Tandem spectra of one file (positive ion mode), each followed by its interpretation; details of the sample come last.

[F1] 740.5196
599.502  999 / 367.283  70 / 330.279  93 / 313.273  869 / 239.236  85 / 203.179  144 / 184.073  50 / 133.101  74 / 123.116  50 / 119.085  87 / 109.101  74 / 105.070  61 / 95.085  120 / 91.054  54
Composition C41H75NO8P+; not identified further. Class: Glycerophospholipids. Eluted at 3209 s.
Assigned peaks: 599.502 C39H67O4+; 367.283 C22H39O4+; 330.279 C22H36NO+; 313.273 C19H37O3+; 239.236 C16H31O+; 203.179 C15H23+; 184.073 C5H15NO4P+; 133.101 C10H13+; 123.116 C9H15+; 119.085 C9H11+; 109.101 C8H13+; 105.070 C8H9+; 95.085 C7H11+; 91.054 C7H7+

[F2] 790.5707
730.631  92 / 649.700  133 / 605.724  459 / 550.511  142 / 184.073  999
[M+H]+ of PC O-38:7, C46H80NO7P (rule-based lipid annotation). Eluted at 3266 s.
Assigned peaks: 184.073 C5H15NO4P+

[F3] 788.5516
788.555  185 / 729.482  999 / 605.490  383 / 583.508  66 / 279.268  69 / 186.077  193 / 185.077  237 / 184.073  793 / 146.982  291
Lipid PC O-36:5 (C44H80NO7P, [M+Na]+); chains and positions are not fixed. Eluted at 3278 s.
Assigned peaks: 788.555 precursor; 729.482 C41H71NaO7P+ (loss of C3H9N); 279.268 C19H35O+; 146.982 C2H5NaO4P+

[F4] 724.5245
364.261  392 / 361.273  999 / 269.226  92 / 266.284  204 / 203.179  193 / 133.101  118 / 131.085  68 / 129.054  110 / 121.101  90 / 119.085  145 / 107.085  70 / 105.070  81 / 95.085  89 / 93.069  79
Composition C41H75NO7P+; not identified further. Class: Glycerophospholipids. Eluted at 3311 s.
Assigned peaks: 364.261 C18H39NO4P+; 361.273 C23H37O3+; 269.226 C20H29+; 266.284 C18H36N+; 203.179 C15H23+; 133.101 C10H13+; 131.085 C10H11+; 129.054 C6H9O3+; 121.101 C9H13+; 119.085 C9H11+; 107.085 C8H11+; 105.070 C8H9+; 95.085 C7H11+; 93.069 C7H9+

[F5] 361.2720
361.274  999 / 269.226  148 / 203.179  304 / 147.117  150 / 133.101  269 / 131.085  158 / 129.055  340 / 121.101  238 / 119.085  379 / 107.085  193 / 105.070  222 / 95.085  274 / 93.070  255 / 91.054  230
Composition C23H37O3+; not identified further. Eluted at 3328 s.
Assigned peaks: 361.274 precursor; 269.226 C20H29+ (loss of C3H8O3); 203.179 C15H23+; 147.117 C11H15+; 133.101 C10H13+; 131.085 C10H11+; 129.055 C6H9O3+; 121.101 C9H13+; 119.085 C9H11+; 107.085 C8H11+; 105.070 C8H9+; 95.085 C7H11+; 93.070 C7H9+; 91.054 C7H7+

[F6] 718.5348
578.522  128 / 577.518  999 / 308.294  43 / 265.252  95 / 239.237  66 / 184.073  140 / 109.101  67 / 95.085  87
Composition C39H77NO8P+; not identified further. Eluted at 3354 s.
Assigned peaks: 577.518 C37H69O4+; 308.294 C20H38NO+; 265.252 C18H33O+; 239.237 C16H31O+; 184.073 C5H15NO4P+; 109.101 C8H13+; 95.085 C7H11+

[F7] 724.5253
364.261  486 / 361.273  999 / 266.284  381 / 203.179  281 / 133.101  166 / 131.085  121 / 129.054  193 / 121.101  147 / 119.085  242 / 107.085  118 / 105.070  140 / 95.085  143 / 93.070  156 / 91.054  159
Composition C41H75NO7P+; not identified further. Eluted at 3380 s.
Assigned peaks: 364.261 C18H39NO4P+; 361.273 C23H37O3+; 266.284 C18H36N+; 203.179 C15H23+; 133.101 C10H13+; 131.085 C10H11+; 129.054 C6H9O3+; 121.101 C9H13+; 119.085 C9H11+; 107.085 C8H11+; 105.070 C8H9+; 95.085 C7H11+; 93.070 C7H9+; 91.054 C7H7+

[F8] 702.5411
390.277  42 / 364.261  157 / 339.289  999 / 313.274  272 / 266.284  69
Composition C39H77NO7P+; not identified further. Eluted at 3460 s.
Assigned peaks: 390.277 C20H41NO4P+; 339.289 C21H39O3+; 313.274 C19H37O3+; 266.284 C18H36N+

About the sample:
Source: Papio anubis
Instrument: LTQ Orbitrap Velos (Thermo Scientific)
Preparation in this study: Lipid extraction from fetal left ventricle tissue; nanoACQUITY UPLC HSS T3 reverse-phase column, positive ESI, LTQ Orbitrap Velos, m/z 200-2000.
Run details: material: fetal cardiac tissue
Project: MetaboLights MTBLS426 - GNPS Sexual dimorphism in the fetal cardiac response to maternal nutrient restriction.
